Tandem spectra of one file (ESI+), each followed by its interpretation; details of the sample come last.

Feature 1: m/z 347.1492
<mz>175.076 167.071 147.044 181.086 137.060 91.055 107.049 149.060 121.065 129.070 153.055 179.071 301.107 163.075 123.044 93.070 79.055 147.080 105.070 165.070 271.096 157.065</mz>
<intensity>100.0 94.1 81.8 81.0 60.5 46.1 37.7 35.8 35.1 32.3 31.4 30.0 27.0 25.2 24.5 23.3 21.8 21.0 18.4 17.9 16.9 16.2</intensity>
<assignment>"C11H11O2+" "C9H11O3+" "C9H7O2+" "C10H13O3+" "C8H9O2+" "C7H7+" "C7H7O+" "C9H9O2+" "C8H9O+" "C10H9+" "C8H9O3+" "C10H11O3+" "C17H17O5+ (C2H6O lost)" "C10H11O2+" "C7H7O2+" "C7H9+" "C6H7+" "C10H11O+" "C8H9+" "C13H9+" "C16H15O4+ (C3H8O2 lost)" "C11H9O+"</assignment>
Call: Composition C19H23O6+; not identified further. Estimated probability 1.00. Energy setting: 27.5.

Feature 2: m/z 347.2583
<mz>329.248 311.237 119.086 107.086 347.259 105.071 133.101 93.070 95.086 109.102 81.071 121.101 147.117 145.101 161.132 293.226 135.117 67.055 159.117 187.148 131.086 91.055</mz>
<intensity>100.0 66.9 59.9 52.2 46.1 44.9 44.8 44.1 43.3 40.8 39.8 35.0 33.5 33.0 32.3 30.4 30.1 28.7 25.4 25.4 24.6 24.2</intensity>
<assignment>"C22H33O2+ (H2O lost)" "C22H31O+ (2 H2O lost)" "C9H11+" "C8H11+" "C22H35O3+ precursor" "C8H9+" "C10H13+" "C7H9+" "C7H11+" "C8H13+" "C6H9+" "C9H13+" "C11H15+" "C11H13+" "C12H17+" "C22H29+ (3 H2O lost)" "C10H15+" "C5H7+" "C12H15+" "C14H19+" "C10H11+" "C7H7+"</assignment>
Call: Composition C22H35O3+; not identified further. Estimated probability 1.00. Energy setting: 27.5.

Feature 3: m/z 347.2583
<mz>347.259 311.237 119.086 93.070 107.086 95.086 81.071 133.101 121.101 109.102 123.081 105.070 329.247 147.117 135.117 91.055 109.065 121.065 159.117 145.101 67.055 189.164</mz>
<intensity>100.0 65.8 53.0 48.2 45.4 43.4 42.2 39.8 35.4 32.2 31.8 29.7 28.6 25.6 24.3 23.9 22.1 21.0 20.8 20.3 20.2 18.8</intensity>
<assignment>"C22H35O3+ precursor" "C22H31O+ (2 H2O lost)" "C9H11+" "C7H9+" "C8H11+" "C7H11+" "C6H9+" "C10H13+" "C9H13+" "C8H13+" "C8H11O+" "C8H9+" "C22H33O2+ (H2O lost)" "C11H15+" "C10H15+" "C7H7+" "C7H9O+" "C8H9O+" "C12H15+" "C11H13+" "C5H7+" "C14H21+"</assignment>
Call: Ion C22H35O3+, likely [M+H]+ of C22H34O3; structure open. Estimated probability 0.82. Energy setting: 27.5.
Ranked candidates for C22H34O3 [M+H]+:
- CC1(C)C(O)CCC2(C)C1CCC1(C)C2CC(O)C2C=CC(=O)C21C 6%
- C=C1C(=CC=C2CCCC3(C)C2CCC3C(C)CO)CC(O)CC1O 6%
- something else 88%

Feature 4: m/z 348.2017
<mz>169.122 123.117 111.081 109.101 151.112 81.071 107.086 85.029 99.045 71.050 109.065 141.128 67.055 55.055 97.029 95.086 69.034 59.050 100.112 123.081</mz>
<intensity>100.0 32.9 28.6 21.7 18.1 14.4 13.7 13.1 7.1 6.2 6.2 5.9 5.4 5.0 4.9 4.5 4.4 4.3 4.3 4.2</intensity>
<assignment>"C10H17O2+" "C9H15+" "C7H11O+" "C8H13+" "C10H15O+" "C6H9+" "C8H11+" "C4H5O2+" "C5H7O2+" "C4H7O+" "C7H9O+" "C9H17O+" "C5H7+" "C4H7+" "C5H5O2+" "C7H11+" "C4H5O+" "C3H7O+" "" "C8H11O+"</assignment>
Call: Ion C16H30NO7+, likely [M+NH4]+ of C16H26O7; structure open. Estimated probability 0.98. Energy setting: 27.5.

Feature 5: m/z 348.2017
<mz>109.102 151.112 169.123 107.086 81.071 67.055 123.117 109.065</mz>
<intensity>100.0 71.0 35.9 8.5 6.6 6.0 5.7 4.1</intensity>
<assignment>"C8H13+" "C10H15O+" "C10H17O2+" "C8H11+" "C6H9+" "C5H7+" "C9H15+" "C7H9O+"</assignment>
Call: Ion C16H30NO7+, likely [M+NH4]+ of C16H26O7; structure open. Estimated probability 0.96. Energy setting: 27.5.

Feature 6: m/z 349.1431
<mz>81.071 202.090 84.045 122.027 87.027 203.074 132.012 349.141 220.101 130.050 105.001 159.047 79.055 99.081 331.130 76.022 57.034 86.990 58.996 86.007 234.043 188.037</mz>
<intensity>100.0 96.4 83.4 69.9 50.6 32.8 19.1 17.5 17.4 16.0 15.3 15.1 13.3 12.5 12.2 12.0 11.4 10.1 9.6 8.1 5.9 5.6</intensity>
<assignment>"C6H9+" "C9H16NO2S+" "C4H6NO+" "C3H8NO2S+" "C4H7S+" "C9H15O3S+" "C4H6NO2S+" "C14H25N2O6S+ precursor" "C9H18NO3S+" "C5H8NO3+" "C3H5O2S+" "C7H11O2S+" "C6H7+" "C6H11O+" "" "C2H6NS+" "C3H5O+" "C3H3OS+" "C2H3S+" "C3H4NS+" "C8H12NO5S+" "C7H10NO3S+"</assignment>
Call: Ion C14H25N2O6S+, likely [M+H]+ of C14H24N2O6S; structure open. Estimated probability 0.91. Energy setting: 27.5.

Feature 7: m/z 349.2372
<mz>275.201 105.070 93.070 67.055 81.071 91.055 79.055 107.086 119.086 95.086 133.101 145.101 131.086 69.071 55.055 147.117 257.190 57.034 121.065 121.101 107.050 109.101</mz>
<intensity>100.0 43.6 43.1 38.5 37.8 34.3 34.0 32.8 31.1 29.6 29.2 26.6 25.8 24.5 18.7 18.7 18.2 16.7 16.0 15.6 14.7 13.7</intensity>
<assignment>"C18H27O2+ (C3H6O2 lost)" "C8H9+" "C7H9+" "C5H7+" "C6H9+" "C7H7+" "C6H7+" "C8H11+" "C9H11+" "C7H11+" "C10H13+" "C11H13+" "C10H11+" "C5H9+" "C4H7+" "C11H15+" "C18H25O+ (C3H8O3 lost)" "C3H5O+" "C8H9O+" "C9H13+" "C7H7O+" "C8H13+"</assignment>
Call: Composition C21H33O4+; not identified further. Estimated probability 1.00. Energy setting: 27.5.
Ranked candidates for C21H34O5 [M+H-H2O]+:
- CCC=CCC1C(=O)C=CC1CCCCCCCC(=O)OCC(O)CO 38%
- something else 62%

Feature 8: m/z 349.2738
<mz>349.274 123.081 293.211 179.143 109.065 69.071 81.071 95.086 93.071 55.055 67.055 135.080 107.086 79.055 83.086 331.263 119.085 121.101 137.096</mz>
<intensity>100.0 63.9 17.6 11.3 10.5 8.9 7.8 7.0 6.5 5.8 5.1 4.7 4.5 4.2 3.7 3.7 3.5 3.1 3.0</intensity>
<assignment>"C22H37O3+ precursor" "C8H11O+" "" "C12H19O+" "C7H9O+" "C5H9+" "C6H9+" "C7H11+" "C7H9+" "C4H7+" "C5H7+" "C9H11O+" "C8H11+" "C6H7+" "C6H11+" "" "C9H11+" "C9H13+" "C9H13O+"</assignment>
Call: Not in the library, but it fragments like FA 18:3 ethyl ester offset by +42.0106 = +C2H2O. Likely C22H36O3, observed as [M+H]+. The scaffold is a hypothesis. Energy setting: 27.5.

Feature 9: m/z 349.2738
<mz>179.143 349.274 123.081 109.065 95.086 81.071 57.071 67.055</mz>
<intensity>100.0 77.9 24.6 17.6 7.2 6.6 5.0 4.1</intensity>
<assignment>"C12H19O+" "C22H37O3+ precursor" "C8H11O+" "C7H9O+" "C7H11+" "C6H9+" "C4H9+" "C5H7+"</assignment>
Call: Composition C22H37O3+; not identified further. Estimated probability 1.00. Energy setting: 27.5.

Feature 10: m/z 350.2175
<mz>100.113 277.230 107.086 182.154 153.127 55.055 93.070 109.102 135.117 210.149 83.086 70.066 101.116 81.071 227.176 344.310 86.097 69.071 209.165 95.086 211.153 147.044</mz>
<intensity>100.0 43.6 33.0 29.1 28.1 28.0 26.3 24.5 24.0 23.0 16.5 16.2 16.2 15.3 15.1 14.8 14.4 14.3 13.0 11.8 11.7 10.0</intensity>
<assignment>"" "" "C8H11+" "C11H20NO+" "C10H17O+" "C4H7+" "C7H9+" "C8H13+" "C10H15+" "" "C6H11+" "" "" "C6H9+" "" "" "" "C5H9+" "" "C7H11+" "" "C9H7O2+"</assignment>
Call: Composition C16H32NO7+; not identified further. Estimated probability 0.98. Energy setting: 27.5.

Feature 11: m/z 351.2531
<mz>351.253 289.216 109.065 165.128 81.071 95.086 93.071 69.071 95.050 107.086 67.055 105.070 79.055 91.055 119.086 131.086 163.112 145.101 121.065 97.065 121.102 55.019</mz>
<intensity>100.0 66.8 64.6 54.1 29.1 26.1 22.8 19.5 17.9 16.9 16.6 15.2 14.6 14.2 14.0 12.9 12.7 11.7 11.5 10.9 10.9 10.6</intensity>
<assignment>"C21H35O4+ precursor" "C19H29O2+ (C2H6O2 lost)" "C7H9O+" "C11H17O+" "C6H9+" "C7H11+" "C7H9+" "C5H9+" "C6H7O+" "C8H11+" "C5H7+" "C8H9+" "C6H7+" "C7H7+" "C9H11+" "C10H11+" "C11H15O+" "C11H13+" "C8H9O+" "C6H9O+" "C9H13+" "C3H3O+"</assignment>
Call: Composition C21H35O4+; not identified further. Estimated probability 0.99. Energy setting: 27.5.

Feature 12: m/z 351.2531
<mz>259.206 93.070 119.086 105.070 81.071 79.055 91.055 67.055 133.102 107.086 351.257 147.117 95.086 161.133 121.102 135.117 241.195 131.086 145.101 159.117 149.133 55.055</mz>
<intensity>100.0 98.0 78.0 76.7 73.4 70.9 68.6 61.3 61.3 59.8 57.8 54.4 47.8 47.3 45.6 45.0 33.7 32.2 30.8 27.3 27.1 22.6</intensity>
<assignment>"C18H27O+ (C3H8O3 lost)" "C7H9+" "C9H11+" "C8H9+" "C6H9+" "C6H7+" "C7H7+" "C5H7+" "C10H13+" "C8H11+" "C21H35O4+ precursor" "C11H15+" "C7H11+" "C12H17+" "C9H13+" "C10H15+" "C18H25+" "C10H11+" "C11H13+" "C12H15+" "C11H17+" "C4H7+"</assignment>
Call: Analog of MG 18:3; mass difference -2.0157, -H2. Formula C21H34O4, [M+H]+. Reads as two fewer hydrogens (one more ring or double bond). The formula is firmer than the structure. Energy setting: 27.5.

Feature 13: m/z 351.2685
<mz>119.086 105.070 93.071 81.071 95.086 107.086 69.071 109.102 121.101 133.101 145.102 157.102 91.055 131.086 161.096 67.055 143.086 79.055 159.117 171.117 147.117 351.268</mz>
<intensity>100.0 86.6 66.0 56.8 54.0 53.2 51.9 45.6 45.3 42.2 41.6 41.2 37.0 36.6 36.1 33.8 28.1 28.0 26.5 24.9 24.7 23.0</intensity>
<assignment>"C9H11+" "C8H9+" "C7H9+" "C6H9+" "C7H11+" "C8H11+" "C5H9+" "C8H13+" "C9H13+" "C10H13+" "C11H13+" "C12H13+" "C7H7+" "C10H11+" "C11H13O+" "C5H7+" "C11H11+" "C6H7+" "C12H15+" "C13H15+" "C11H15+" "C25H35O+ precursor"</assignment>
Call: Composition C25H35O+; not identified further. Class: Prenol lipids. Estimated probability 1.00. Energy setting: 27.5.

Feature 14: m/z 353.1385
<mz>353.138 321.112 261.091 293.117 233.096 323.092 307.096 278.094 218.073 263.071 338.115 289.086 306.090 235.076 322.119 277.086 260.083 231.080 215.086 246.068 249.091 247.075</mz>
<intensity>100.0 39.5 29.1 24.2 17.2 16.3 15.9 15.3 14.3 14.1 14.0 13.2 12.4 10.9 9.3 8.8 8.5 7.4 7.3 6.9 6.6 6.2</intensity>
<assignment>"C21H21O5+ precursor" "C20H17O4+ (CH4O lost)" "C18H13O2+ (C3H8O3 lost)" "C19H17O3+ (C2H4O2 lost)" "C17H13O+" "C19H15O5+ (C2H6 lost)" "C19H15O4+ (C2H6O lost)" "C18H14O3+•" "C16H10O+•" "C17H11O3+ (C4H10O2 lost)" "C20H18O5+•" "C19H13O3+ (C2H8O2 lost)" "C19H14O4+•" "C16H11O2+" "C20H18O4+•" "C18H13O3+ (C3H8O2 lost)" "C18H12O2+•" "C17H11O+" "C17H11+" "C17H10O2+•" "C17H13O2+" "C17H11O2+"</assignment>
Call: Composition C21H21O5+; not identified further. Estimated probability 1.00. Energy setting: 27.5.

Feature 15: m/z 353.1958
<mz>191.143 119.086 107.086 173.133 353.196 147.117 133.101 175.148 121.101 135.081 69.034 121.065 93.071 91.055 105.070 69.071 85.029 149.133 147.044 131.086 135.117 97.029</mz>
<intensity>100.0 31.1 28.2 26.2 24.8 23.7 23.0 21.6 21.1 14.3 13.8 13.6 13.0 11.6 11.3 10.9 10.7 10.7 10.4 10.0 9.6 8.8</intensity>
<assignment>"C13H19O+" "C9H11+" "C8H11+" "C13H17+" "C19H29O6+ precursor" "C11H15+" "C10H13+" "C13H19+" "C9H13+" "C9H11O+" "C4H5O+" "C8H9O+" "C7H9+" "C7H7+" "C8H9+" "C5H9+" "C4H5O2+" "C11H17+" "C9H7O2+" "C10H11+" "C10H15+" "C5H5O2+"</assignment>
Call: Composition C19H29O6+; not identified further. Estimated probability 0.99. Energy setting: 27.5.

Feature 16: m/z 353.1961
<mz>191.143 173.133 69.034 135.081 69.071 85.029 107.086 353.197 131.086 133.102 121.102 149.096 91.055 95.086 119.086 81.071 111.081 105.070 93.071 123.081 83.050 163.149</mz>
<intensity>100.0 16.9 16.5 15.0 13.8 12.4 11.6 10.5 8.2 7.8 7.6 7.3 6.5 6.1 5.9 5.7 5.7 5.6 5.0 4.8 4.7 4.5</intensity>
<assignment>"C13H19O+" "C13H17+" "C4H5O+" "C9H11O+" "C5H9+" "C4H5O2+" "C8H11+" "C19H29O6+ precursor" "C10H11+" "C10H13+" "C9H13+" "C10H13O+" "C7H7+" "C7H11+" "C9H11+" "C6H9+" "C7H11O+" "C8H9+" "C7H9+" "C8H11O+" "C5H7O+" "C12H19+"</assignment>
Call: Composition C19H29O6+; not identified further. Estimated probability 0.99. Energy setting: 27.5.

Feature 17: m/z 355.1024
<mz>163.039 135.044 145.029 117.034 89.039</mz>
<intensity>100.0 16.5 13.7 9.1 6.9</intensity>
<assignment>"C9H7O3+" "C8H7O2+" "C9H5O2+" "C8H5O+" "C7H5+"</assignment>
Call: Chlorogenic Acid, C16H18O9, [M+H]+, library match (level 2). SMILES O=C(C=Cc1ccc(O)c(O)c1)OC1CC(O)(C(=O)O)CC(O)C1O The isomer Cryptochlorogenic acid (O=C(C=Cc1ccc(O)c(O)c1)OC1C(O)CC(O)(C(=O)O)CC1O) fits about as well. Energy setting: 27.5.

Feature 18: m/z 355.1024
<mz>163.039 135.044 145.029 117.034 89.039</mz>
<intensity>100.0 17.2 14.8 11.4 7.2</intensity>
<assignment>"C9H7O3+" "C8H7O2+" "C9H5O2+" "C8H5O+" "C7H5+"</assignment>
Call: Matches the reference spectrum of Chlorogenic Acid. Formula C16H18O9, ion [M+H]+, structure O=C(C=Cc1ccc(O)c(O)c1)OC1CC(O)(C(=O)O)CC(O)C1O. Could also be Cryptochlorogenic acid (O=C(C=Cc1ccc(O)c(O)c1)OC1C(O)CC(O)(C(=O)O)CC1O). Energy setting: 27.5.

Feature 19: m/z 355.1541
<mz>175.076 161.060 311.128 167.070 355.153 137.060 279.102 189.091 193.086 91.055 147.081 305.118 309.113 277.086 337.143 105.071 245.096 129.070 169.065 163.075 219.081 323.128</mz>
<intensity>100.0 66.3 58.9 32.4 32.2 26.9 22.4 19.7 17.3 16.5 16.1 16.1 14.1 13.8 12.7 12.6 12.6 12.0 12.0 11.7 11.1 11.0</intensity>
<assignment>"C11H11O2+" "C10H9O2+" "C19H19O4+ (C2H4O lost)" "C9H11O3+" "C21H23O5+ precursor" "C8H9O2+" "C18H15O3+ (C3H8O2 lost)" "C12H13O2+" "C11H13O3+" "C7H7+" "C10H11O+" "C20H17O3+ (CH6O2 lost)" "C19H17O4+ (C2H6O lost)" "C18H13O3+ (C3H10O2 lost)" "C21H21O4+ (H2O lost)" "C8H9+" "C18H13O+" "C10H9+" "C12H9O+" "C10H11O2+" "C16H11O+" "C20H19O4+ (CH4O lost)"</assignment>
Call: Composition C21H23O5+; not identified further. Estimated probability 1.00. Energy setting: 27.5.

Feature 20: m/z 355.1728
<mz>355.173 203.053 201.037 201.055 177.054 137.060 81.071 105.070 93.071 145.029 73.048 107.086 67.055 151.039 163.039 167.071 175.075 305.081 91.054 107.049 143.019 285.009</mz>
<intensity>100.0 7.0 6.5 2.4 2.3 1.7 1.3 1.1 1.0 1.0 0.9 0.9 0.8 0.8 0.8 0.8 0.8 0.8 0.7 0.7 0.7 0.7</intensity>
<assignment>"C16H28NaO7+ precursor" "C6H12NaO6+" "C6H10NaO6+" "" "" "C8H9O2+" "C6H9+" "C8H9+" "C7H9+" "C9H5O2+" "" "C8H11+" "C5H7+" "C8H7O3+" "C9H7O3+" "C9H11O3+" "C11H11O2+" "" "C7H7+" "C7H7O+" "C2H7O7+" ""</assignment>
Call: Ion C16H28NaO7+, likely [M+Na]+ of C16H28O7; structure open. Estimated probability 0.98. Energy setting: 27.5.
Ranked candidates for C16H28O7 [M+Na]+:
- C=CC(C)(O)CCC=C(C)COC1OC(CO)C(O)C(O)C1O 5%
- CC(C)=CCC(O)C(C)=CCOC1OC(CO)C(O)C(O)C1O 4%
- CC(C)(O)C1CC=C(COC2OC(CO)C(O)C(O)C2O)CC1 3%
- something else 88%

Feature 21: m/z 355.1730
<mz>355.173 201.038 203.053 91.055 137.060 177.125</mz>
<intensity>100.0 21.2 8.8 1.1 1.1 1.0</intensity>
<assignment>"C16H28NaO7+ precursor" "C6H10NaO6+" "C6H12NaO6+" "C7H7+" "C8H9O2+" "C10H18NaO+"</assignment>
Call: Ion C16H28NaO7+, likely [M+Na]+ of C16H28O7; structure open. Estimated probability 0.94. Energy setting: 27.5.

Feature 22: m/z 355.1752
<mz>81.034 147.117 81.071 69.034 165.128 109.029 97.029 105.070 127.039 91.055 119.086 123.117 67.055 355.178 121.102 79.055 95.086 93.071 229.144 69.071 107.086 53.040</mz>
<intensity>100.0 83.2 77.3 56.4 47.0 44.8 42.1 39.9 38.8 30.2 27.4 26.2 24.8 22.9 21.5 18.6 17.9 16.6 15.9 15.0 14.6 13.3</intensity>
<assignment>"C5H5O+" "C11H15+" "C6H9+" "C4H5O+" "C11H17O+" "C6H5O2+" "C5H5O2+" "C8H9+" "C6H7O3+" "C7H7+" "C9H11+" "C9H15+" "C5H7+" "C18H27O7+ precursor" "C9H13+" "C6H7+" "C7H11+" "C7H9+" "C12H21O4+" "C5H9+" "C8H11+" "C4H5+"</assignment>
Call: Composition C18H27O7+; not identified further. Estimated probability 0.99. Energy setting: 27.5.

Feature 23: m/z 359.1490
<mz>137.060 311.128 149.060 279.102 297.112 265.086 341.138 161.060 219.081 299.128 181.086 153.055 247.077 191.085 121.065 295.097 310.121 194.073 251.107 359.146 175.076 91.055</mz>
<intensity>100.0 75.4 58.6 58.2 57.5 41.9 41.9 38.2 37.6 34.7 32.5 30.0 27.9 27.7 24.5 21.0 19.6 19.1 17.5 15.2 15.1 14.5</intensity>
<assignment>"C8H9O2+" "C19H19O4+ (CH4O2 lost)" "C9H9O2+" "C18H15O3+ (C2H8O3 lost)" "C18H17O4+ (C2H6O2 lost)" "C17H13O3+ (C3H10O3 lost)" "" "C10H9O2+" "" "C18H19O4+ (C2H4O2 lost)" "C10H13O3+" "C8H9O3+" "C17H11O2+" "C15H11+" "C8H9O+" "C18H15O4+ (C2H8O2 lost)" "C19H18O4+•" "C14H10O+•" "C17H15O2+" "C20H23O6+ precursor" "C11H11O2+" "C7H7+"</assignment>
Call: Composition C20H23O6+; not identified further. Estimated probability 1.00. Energy setting: 27.5.

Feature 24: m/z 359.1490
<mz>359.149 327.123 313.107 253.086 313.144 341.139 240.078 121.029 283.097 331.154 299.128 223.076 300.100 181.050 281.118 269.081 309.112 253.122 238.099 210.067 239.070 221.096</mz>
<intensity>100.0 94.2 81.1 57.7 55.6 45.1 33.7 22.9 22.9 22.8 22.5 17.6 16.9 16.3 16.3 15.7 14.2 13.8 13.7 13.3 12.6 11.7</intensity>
<assignment>"C20H23O6+ precursor" "C19H19O5+ (CH4O lost)" "C18H17O5+ (C2H6O lost)" "C16H13O3+" "C19H21O4+ (CH2O2 lost)" "C20H21O5+ (H2O lost)" "C15H12O3+•" "C7H5O2+" "C17H15O4+ (C3H8O2 lost)" "C19H23O5+ (CO lost)" "C18H19O4+ (C2H4O2 lost)" "C15H11O2+" "C17H16O5+•" "C9H9O4+" "C18H17O3+ (C2H6O3 lost)" "C16H13O4+ (C4H10O2 lost)" "C19H17O4+ (CH6O2 lost)" "C17H17O2+" "C16H14O2+•" "C14H10O2+•" "C15H11O3+" "C16H13O+"</assignment>
Call: Ion C20H23O6+, likely [M+H]+ of C20H22O6; structure open. Estimated probability 0.99. Energy setting: 27.5.
Ranked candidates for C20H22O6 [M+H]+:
- COc1cc(-c2cc3cc(CCCO)cc(OC)c3o2)cc(OC)c1O 44%
- something else 56%

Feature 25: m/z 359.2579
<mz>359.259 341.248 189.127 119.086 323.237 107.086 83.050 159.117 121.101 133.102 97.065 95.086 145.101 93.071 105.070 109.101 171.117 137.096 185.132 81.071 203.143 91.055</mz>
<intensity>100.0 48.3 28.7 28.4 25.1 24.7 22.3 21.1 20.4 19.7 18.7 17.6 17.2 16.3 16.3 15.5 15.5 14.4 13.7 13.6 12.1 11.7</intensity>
<assignment>"C23H35O3+ precursor" "C23H33O2+ (H2O lost)" "C13H17O+" "C9H11+" "C23H31O+ (2 H2O lost)" "C8H11+" "C5H7O+" "C12H15+" "C9H13+" "C10H13+" "C6H9O+" "C7H11+" "C11H13+" "C7H9+" "C8H9+" "C8H13+" "C13H15+" "C9H13O+" "C14H17+" "C6H9+" "C14H19O+" "C7H7+"</assignment>
Call: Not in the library, but it fragments like Medrysone (CC(=O)C1CCC2C3CC(C)C4=CC(=O)CCC4(C)C3C(O)CC12C) offset by +14.0157 = +CH2. So [M+H]+ of C23H34O3. Most simply one more CH2 (methylated form or homolog), position undetermined. The link is tentative. Energy setting: 27.5.

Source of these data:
Study organism: Rosa multiflora
MS platform: Q Exactive
Study: Reference metabolome of Rosa multiflora, several tissues, redundant spectra removed
